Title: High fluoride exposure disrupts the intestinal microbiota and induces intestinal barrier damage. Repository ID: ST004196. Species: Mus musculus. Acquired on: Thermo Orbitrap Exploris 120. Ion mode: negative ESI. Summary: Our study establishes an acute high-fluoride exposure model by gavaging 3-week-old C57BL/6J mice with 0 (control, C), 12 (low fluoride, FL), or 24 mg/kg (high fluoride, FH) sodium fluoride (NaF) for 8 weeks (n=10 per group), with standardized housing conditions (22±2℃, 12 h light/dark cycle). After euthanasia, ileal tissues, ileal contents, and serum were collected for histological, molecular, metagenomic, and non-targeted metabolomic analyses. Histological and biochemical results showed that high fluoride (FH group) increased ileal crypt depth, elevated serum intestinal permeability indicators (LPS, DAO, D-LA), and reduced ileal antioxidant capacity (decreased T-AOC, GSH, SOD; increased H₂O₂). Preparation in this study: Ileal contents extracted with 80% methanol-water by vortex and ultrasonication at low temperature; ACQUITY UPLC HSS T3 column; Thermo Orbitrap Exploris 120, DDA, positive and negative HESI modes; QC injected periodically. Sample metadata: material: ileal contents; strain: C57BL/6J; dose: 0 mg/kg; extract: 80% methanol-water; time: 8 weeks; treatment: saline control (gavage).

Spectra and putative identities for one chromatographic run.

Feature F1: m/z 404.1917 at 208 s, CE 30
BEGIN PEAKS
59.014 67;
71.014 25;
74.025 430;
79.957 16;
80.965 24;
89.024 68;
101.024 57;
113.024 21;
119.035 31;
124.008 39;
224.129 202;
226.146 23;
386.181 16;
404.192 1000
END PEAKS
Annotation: Ion C18H30NO9-, likely [M-H]- of C18H31NO9; structure open.
Fragment ions: 404.192 C18H30NO9- (precursor) | 224.129 C12H18NO3- (loss of C6H12O6) | 119.035 C4H7O4- | 113.024 C5H5O3- | 101.024 C4H5O3- | 89.024 C3H5O3- | 74.025 C2H4NO2- | 71.014 C3H3O2- | 59.014 C2H3O2-

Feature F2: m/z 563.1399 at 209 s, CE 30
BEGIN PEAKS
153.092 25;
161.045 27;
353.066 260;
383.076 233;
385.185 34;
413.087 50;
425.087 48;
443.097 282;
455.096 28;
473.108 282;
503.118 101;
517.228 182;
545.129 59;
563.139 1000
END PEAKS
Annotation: C26H28O14, [M-H]-: Isoschaftoside or an isomer (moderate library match). O=c1cc(-c2ccc(O)cc2)oc2c(C3OC(CO)C(O)C(O)C3O)c(O)c(C3OCC(O)C(O)C3O)c(O)c12 The spectrum does not separate it from Schaftoside (O=c1cc(-c2ccc(O)cc2)oc2c(C3OCC(O)C(O)C3O)c(O)c(C3OC(CO)C(O)C(O)C3O)c(O)c12). (Phenylpropanoids and polyketides > Flavonoids).
Fragment ions: 563.139 C26H27O14- (precursor) | 545.129 C26H25O13- (loss of H2O) | 503.118 C24H23O12- (loss of C2H4O2) | 473.108 C23H21O11- (loss of C3H6O3) | 455.096 C23H19O10- (loss of C3H8O4) | 443.097 C22H19O10- (loss of C4H8O4) | 425.087 C22H17O9- (loss of C4H10O5) | 413.087 C21H17O9- (loss of C5H10O5) | 383.076 C20H15O8- (loss of C6H12O6) | 353.066 C19H13O7-

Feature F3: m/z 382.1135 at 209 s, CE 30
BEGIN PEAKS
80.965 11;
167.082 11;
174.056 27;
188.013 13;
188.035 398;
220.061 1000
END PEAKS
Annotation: Ion C17H20NO9-, likely [M-H]- of C17H21NO9; structure open.
Fragment ions: 220.061 C11H10NO4- (loss of C6H10O5) | 188.035 C10H6NO3- (loss of C7H14O6)

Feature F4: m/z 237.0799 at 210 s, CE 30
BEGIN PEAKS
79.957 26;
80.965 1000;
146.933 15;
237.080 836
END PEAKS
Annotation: Ion C9H17O5S-, likely [M-H]- of C9H18O5S; structure open.
Possible structures for C9H18O5S [M-H]- (probability): CCCCCCOC(=O)CCS(=O)(=O)O (in silico) 0.05 | 1-hydroxy-3-oxononane-1-sulfonic acid, CCCCCCC(=O)CC(O)S(=O)(=O)O 0.04 | CCCCCCC(CC(=O)O)S(=O)(=O)O (in silico) 0.03 | not listed 0.88
Fragment ions: 237.080 C9H17O5S- (precursor) | 80.965 HO3S- (loss of C9H16O2)

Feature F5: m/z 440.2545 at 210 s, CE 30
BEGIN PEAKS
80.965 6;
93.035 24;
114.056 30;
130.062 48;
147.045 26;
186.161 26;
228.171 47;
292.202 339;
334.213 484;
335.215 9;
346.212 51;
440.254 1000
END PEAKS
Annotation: Formula C25H35N3O4 ([M-H]-), rings plus double bonds: 10. No structure assigned.
Fragment ions: 440.254 C25H34N3O4- (precursor) | 346.212 C19H28N3O3- (loss of C6H6O) | 334.213 C18H28N3O3- (loss of C7H6O) | 292.202 C16H26N3O2- (loss of C9H8O2) | 228.171 C11H22N3O2- | 186.161 C9H20N3O- | 147.045 C9H7O2- | 130.062 C4H8N3O2- | 114.056 C5H8NO2- | 93.035 C6H5O-

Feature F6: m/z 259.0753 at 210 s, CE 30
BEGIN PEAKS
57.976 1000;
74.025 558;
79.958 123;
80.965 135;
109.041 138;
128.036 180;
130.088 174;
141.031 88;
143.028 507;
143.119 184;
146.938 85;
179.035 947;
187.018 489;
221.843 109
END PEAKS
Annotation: Best ion formula, uncertain: C10H15N2O4S-.
Fragment ions: 187.018 C6H7N2O3S- (loss of C4H8O) | 179.035 C9H7O4- (loss of CH8N2S) | 143.119 C7H15N2O- (loss of C3O3S) | 143.028 C5H7N2OS- (loss of C5H8O3) | 141.031 C5H5N2O3- (loss of C5H10OS) | 130.088 C6H12NO2- (loss of C4H3NO2S) | 128.036 C5H6NO3- (loss of C5H9NOS) | 109.041 C5H5N2O- (loss of C5H10O3S) | 80.965 HO3S- (loss of C10H14N2O) | 74.025 C2H4NO2- (loss of C8H11NO2S) | 57.976 CNS-

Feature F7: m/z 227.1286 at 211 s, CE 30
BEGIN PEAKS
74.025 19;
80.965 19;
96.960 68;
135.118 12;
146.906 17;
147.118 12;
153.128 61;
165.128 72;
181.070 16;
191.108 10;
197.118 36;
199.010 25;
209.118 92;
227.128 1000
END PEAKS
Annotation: Ion C12H19O4-, likely [M-H]- of C12H20O4; structure open.
Fragment ions: 227.128 C12H19O4- (precursor) | 209.118 C12H17O3- (loss of H2O) | 197.118 C11H17O3- (loss of CH2O) | 191.108 C12H15O2- (loss of 2 H2O) | 165.128 C11H17O- (loss of CH2O3) | 153.128 C10H17O- (loss of C2H2O3) | 147.118 C11H15- (loss of CH4O4) | 135.118 C10H15- (loss of C2H4O4)

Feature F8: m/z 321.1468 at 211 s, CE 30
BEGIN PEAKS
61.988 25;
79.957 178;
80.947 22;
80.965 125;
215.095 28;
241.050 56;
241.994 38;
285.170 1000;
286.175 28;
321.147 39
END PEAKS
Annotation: The ion is C15H26ClO5-. Another ion of the same compound would help confirm this.
Fragment ions: 321.147 C15H26ClO5- (precursor) | 285.170 C15H25O5- (loss of HCl)

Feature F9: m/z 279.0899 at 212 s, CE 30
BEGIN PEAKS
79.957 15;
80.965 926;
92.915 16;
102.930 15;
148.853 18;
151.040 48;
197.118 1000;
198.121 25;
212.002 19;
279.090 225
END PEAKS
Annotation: The ion is C11H19O6S-.
Fragment ions: 279.090 C11H19O6S- (precursor) | 197.118 C11H17O3- (loss of H2O3S) | 151.040 C8H7O3- (loss of C3H12O3S) | 80.965 HO3S- (loss of C11H18O3)

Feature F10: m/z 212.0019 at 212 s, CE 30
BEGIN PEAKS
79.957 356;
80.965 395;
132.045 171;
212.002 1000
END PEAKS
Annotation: The ion is C8H6NO4S-. Likely class: Organic sulfuric acids and derivatives. Possibly formed in the source.
Fragment ions: 212.002 C8H6NO4S- (precursor) | 132.045 C8H6NO- (loss of SO3) | 80.965 HO3S- (loss of C8H5NO)

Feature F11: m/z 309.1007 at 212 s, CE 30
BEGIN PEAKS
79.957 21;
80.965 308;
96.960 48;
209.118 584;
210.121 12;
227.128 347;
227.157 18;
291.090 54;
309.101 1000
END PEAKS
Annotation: The ion is C12H21O7S-.
Fragment ions: 309.101 C12H21O7S- (precursor) | 291.090 C12H19O6S- (loss of H2O) | 227.128 C12H19O4- (loss of H2O3S) | 209.118 C12H17O3- (loss of H4O4S) | 96.960 HO4S- | 80.965 HO3S-

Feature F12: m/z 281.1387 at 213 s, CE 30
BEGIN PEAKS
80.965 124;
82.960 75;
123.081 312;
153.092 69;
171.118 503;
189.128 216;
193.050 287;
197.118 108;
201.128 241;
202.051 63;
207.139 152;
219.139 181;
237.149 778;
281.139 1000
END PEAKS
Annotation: Ion C15H21O5-, likely [M-H]- of C15H22O5; structure open. Likely class: Prenol lipids.
Possible structures for C15H22O5 [M-H]- (probability): CC(C=CC1(O)C2(C)COC1(C)CC(O)C2)=CC(=O)O 0.48 | not listed 0.52
Fragment ions: 281.139 C15H21O5- (precursor) | 237.149 C14H21O3- (loss of CO2) | 219.139 C14H19O2- (loss of CH2O3) | 207.139 C13H19O2- (loss of C2H2O3) | 201.128 C14H17O- (loss of CH4O4) | 197.118 C11H17O3- (loss of C4H4O2) | 193.050 C10H9O4- (loss of C5H12O) | 189.128 C13H17O- (loss of C2H4O4) | 171.118 C13H15- (loss of C2H6O5) | 153.092 C9H13O2- (loss of C6H8O3) | 123.081 C8H11O- (loss of C7H10O4)

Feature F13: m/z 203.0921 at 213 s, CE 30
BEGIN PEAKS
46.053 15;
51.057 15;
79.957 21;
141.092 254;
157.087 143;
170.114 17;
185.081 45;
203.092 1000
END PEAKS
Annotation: The ion is C9H15O5-.
Fragment ions: 203.092 C9H15O5- (precursor) | 185.081 C9H13O4- (loss of H2O) | 157.087 C8H13O3- (loss of CH2O2) | 141.092 C8H13O2- (loss of CH2O3)

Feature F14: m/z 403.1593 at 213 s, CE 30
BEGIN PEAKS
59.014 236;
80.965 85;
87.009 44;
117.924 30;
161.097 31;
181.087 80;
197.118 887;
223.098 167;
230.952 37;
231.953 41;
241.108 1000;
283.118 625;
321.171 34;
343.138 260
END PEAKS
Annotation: The ion is C18H27O10-.
Fragment ions: 343.138 C16H23O8- (loss of C2H4O2) | 283.118 C14H19O6- (loss of C4H8O4) | 241.108 C12H17O5- (loss of C6H10O5) | 197.118 C11H17O3- | 181.087 C10H13O3- | 87.009 C3H3O3- | 59.014 C2H3O2-

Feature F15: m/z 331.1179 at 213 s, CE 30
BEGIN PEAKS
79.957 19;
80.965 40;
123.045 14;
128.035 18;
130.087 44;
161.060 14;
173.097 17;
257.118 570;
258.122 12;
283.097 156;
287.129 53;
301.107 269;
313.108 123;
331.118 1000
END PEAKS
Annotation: Ion C18H19O6-, likely [M-H]- of C18H20O6; structure open.
Fragment ions: 331.118 C18H19O6- (precursor) | 313.108 C18H17O5- (loss of H2O) | 301.107 C17H17O5- (loss of CH2O) | 287.129 C17H19O4- (loss of CO2) | 283.097 C17H15O4- (loss of CH4O2) | 257.118 C16H17O3- (loss of C2H2O3)

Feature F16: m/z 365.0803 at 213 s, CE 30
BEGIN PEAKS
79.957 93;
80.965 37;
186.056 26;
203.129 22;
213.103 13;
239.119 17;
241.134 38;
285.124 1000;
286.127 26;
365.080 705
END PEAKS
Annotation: Ion C16H17N2O6S-, likely [M-H]- of C16H18N2O6S; structure open.
Fragment ions: 365.080 C16H17N2O6S- (precursor) | 285.124 C16H17N2O3- (loss of SO3)

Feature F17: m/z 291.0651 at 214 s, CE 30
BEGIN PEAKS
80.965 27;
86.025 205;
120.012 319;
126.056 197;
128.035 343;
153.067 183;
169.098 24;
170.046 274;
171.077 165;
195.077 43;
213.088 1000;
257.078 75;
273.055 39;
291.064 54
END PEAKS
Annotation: The ion is C10H15N2O6S-. Likely class: Carboxylic acids and derivatives.
Fragment ions: 291.064 C10H15N2O6S- (precursor) | 257.078 C10H13N2O6- (loss of H2S) | 213.088 C9H13N2O4- (loss of CH2O2S) | 195.077 C9H11N2O3- (loss of CH4O3S) | 171.077 C7H11N2O3- (loss of C3H4O3S) | 170.046 C7H8NO4- (loss of C3H7NO2S) | 153.067 C7H9N2O2- (loss of C3H6O4S) | 128.035 C5H6NO3- (loss of C5H9NO3S) | 126.056 C6H8NO2- (loss of C4H7NO4S) | 120.012 C3H6NO2S- (loss of C7H9NO4) | 86.025 C3H4NO2-

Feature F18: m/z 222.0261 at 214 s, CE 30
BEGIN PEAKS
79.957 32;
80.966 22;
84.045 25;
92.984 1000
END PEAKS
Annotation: The ion is C7H12NO3S2-. Another ion of the same compound would help confirm this.
Fragment ions: 92.984 C2H5S2- (loss of C5H7NO3)

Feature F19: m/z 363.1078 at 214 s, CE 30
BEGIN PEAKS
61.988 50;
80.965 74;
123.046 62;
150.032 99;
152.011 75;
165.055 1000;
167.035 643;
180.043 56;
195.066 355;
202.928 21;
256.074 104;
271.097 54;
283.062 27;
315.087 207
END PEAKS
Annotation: The ion is C18H19O8-. Likely class: Benzene and substituted derivatives.
Fragment ions: 315.087 C17H15O6- (loss of CH4O2) | 271.097 C16H15O4- (loss of C2H4O4) | 256.074 C15H12O4-• | 195.066 C10H11O4- (loss of C8H8O4) | 167.035 C8H7O4- (loss of C10H12O4) | 165.055 C9H9O3- (loss of C9H10O5) | 123.046 C7H7O2-

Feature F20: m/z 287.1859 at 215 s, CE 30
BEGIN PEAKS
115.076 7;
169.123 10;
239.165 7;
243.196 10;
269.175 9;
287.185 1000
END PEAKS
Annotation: The ion is C15H27O5-.
Fragment ions: 287.185 C15H27O5- (precursor) | 269.175 C15H25O4- (loss of H2O) | 243.196 C14H27O3- (loss of CO2) | 239.165 C14H23O3- (loss of CH4O2) | 169.123 C10H17O2- (loss of C5H10O3) | 115.076 C6H11O2- (loss of C9H16O3)

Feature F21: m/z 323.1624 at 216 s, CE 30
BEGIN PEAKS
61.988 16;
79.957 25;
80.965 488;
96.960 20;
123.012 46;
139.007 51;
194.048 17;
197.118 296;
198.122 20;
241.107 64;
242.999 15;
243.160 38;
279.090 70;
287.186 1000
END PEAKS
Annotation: Ion C15H28ClO5-, likely [M+Cl]- of C15H28O5; structure open. Another ion of the same compound would help confirm this.
Fragment ions: 287.186 C15H27O5- (loss of HCl)

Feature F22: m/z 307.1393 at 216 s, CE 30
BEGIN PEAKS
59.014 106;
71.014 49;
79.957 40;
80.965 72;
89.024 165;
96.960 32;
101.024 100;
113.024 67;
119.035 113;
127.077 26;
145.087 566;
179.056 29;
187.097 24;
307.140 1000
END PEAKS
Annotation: The ion is C13H23O8-. Likely class: Fatty Acyls.
Fragment ions: 307.140 C13H23O8- (precursor) | 187.097 C9H15O4- (loss of C4H8O4) | 179.056 C6H11O6- (loss of C7H12O2) | 145.087 C7H13O3- (loss of C6H10O5) | 127.077 C7H11O2- (loss of C6H12O6) | 119.035 C4H7O4- (loss of C9H16O4) | 113.024 C5H5O3- (loss of C8H18O5) | 101.024 C4H5O3- | 89.024 C3H5O3- | 71.014 C3H3O2- | 59.014 C2H3O2-

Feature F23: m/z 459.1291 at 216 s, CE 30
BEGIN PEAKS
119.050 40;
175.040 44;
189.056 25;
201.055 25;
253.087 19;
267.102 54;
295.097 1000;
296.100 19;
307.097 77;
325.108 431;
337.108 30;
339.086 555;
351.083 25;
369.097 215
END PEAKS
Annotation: Ion C23H23O10-, likely [M-H]- of C23H24O10; structure open.
Fragment ions: 369.097 C20H17O7- (loss of C3H6O3) | 339.086 C19H15O6- (loss of C4H8O4) | 325.108 C19H17O5- (loss of C4H6O5) | 307.097 C19H15O4- (loss of C4H8O6) | 295.097 C18H15O4- (loss of C5H8O6) | 267.102 C17H15O3- (loss of C6H8O7) | 175.040 C10H7O3-

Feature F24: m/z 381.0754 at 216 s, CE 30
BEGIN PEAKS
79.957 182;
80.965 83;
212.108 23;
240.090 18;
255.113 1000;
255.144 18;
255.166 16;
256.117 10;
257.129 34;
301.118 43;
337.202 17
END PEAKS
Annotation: Formula only (level 4): C16H18N2O7S, [M-H]-.
Fragment ions: 301.118 C16H17N2O4- (loss of SO3) | 255.113 C15H15N2O2- (loss of CH2O5S) | 80.965 HO3S-

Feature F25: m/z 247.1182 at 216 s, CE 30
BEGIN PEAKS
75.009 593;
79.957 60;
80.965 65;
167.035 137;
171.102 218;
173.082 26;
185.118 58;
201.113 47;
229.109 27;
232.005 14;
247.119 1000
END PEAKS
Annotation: Level 2: C11H20O6 | [M-H]- | OC(=O)CCCCCCCC(O)C(O)C(=O)O. Compound class: Hydroxy acids and derivatives.
Fragment ions: 247.119 C11H19O6- (precursor) | 229.109 C11H17O5- (loss of H2O) | 201.113 C10H17O4- (loss of CH2O2) | 185.118 C10H17O3- (loss of CH2O3) | 171.102 C9H15O3- (piece *C(O)CCCCCCCC(=O)O) | 75.009 C2H3O3- (loss of C9H16O3)

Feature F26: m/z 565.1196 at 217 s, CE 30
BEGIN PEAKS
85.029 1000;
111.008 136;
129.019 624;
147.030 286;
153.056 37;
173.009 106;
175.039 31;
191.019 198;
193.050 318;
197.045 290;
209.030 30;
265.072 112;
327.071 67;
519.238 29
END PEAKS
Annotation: Ion C25H25O15-, likely [M-H]- of C25H26O15; structure open. Likely class: Organooxygen compounds.
Possible structures for C25H26O15 [M-H]- (probability): COc1cc(C=CC(=O)OC(C(=O)O)C(O)C(O)C(OC(=O)c2cc(OC)c(O)c(OC)c2)C(=O)O)ccc1O (in silico) 0.09 | COc1cc(C=CC(=O)OC(C(O)C(=O)O)C(O)C(OC(=O)c2cc(OC)c(O)c(OC)c2)C(=O)O)ccc1O (in silico) 0.04 | COc1cc(C=CC(=O)OC(C(OC(=O)c2cc(OC)c(O)c(OC)c2)C(=O)O)C(O)C(O)C(=O)O)ccc1O (in silico) 0.03 | not listed 0.84
Fragment ions: 327.071 C14H15O9- | 265.072 C13H13O6- | 197.045 C9H9O5- | 193.050 C10H9O4- | 191.019 C6H7O7- | 173.009 C6H5O6- | 147.030 C5H7O5- | 129.019 C5H5O4- | 111.008 C5H3O3- | 85.029 C4H5O2-

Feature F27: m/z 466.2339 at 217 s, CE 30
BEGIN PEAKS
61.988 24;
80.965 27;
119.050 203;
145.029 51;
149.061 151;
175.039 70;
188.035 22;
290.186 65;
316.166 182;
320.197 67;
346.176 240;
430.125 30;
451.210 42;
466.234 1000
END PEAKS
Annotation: The ion is C26H32N3O5-.
Fragment ions: 466.234 C26H32N3O5- (precursor) | 451.210 C25H29N3O5-• | 346.176 C18H24N3O4- (loss of C8H8O) | 320.197 C17H26N3O3- (loss of C9H6O2) | 316.166 C17H22N3O3- (loss of C9H10O2) | 290.186 C16H24N3O2- (loss of C10H8O3) | 188.035 C10H6NO3- | 175.039 C10H7O3- | 149.061 C9H9O2- | 145.029 C9H5O2- | 119.050 C8H7O-

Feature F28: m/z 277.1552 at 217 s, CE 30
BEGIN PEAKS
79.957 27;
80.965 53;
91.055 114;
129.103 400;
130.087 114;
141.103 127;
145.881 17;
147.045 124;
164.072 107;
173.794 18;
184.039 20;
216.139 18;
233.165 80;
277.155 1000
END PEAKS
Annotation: H-Ile-Phe, CCC(C)C(N)C(=O)NC(Cc1ccccc1)C(=O)O or a close isomer (C15H22N2O3, [M-H]-). Likely class: Carboxylic acids and derivatives.
Fragment ions: 277.155 C15H21N2O3- (precursor) | 233.165 C14H21N2O- (loss of CO2) | 216.139 C14H18NO- (loss of CH3NO2) | 164.072 C9H10NO2- (loss of C6H11NO) | 147.045 C9H7O2- (loss of C6H14N2O) | 141.103 C7H13N2O- (loss of C8H8O2) | 130.087 C6H12NO2- (loss of C9H9NO) | 129.103 C6H13N2O- (loss of C9H8O2) | 91.055 C7H7- (loss of C8H14N2O3)

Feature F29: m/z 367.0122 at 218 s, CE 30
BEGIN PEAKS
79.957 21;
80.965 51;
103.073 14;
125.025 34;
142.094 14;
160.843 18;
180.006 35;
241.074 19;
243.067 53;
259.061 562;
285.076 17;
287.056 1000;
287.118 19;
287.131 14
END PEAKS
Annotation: Ion C15H11O9S-, likely [M-H]- of C15H12O9S; structure open.
Fragment ions: 287.056 C15H11O6- (loss of SO3) | 259.061 C14H11O5- (loss of CO4S) | 80.965 HO3S-

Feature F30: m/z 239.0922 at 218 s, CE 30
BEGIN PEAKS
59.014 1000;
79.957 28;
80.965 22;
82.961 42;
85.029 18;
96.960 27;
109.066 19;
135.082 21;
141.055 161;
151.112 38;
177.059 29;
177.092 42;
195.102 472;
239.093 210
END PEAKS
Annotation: Ion C12H15O5-, likely [M-H]- of C12H16O5; structure open.
Possible structures for C12H16O5 [M-H]- (probability): O=C(O)CC=CCC1C(=O)CCC1CC(=O)O (in silico) 0.12 | 2-carboxyethyl-5-furanpentanoic acid, O=C(O)CCCCc1ccc(CCC(=O)O)o1 0.07 | O=C(O)CC1CCC2OC3CC2(CCC3=O)O1 0.07 | O=C(O)CC1CCC2OC3CC2(CC2OC23)O1 0.05 | 3-methyl-5-carboxypropyl-2-furanpropanoic acid, Cc1cc(CCCC(=O)O)oc1CCC(=O)O 0.03 | not listed 0.66
Fragment ions: 239.093 C12H15O5- (precursor) | 195.102 C11H15O3- (loss of CO2) | 177.092 C11H13O2- (loss of CH2O3) | 141.055 C7H9O3- (loss of C5H6O2) | 59.014 C2H3O2- (loss of C10H12O3)
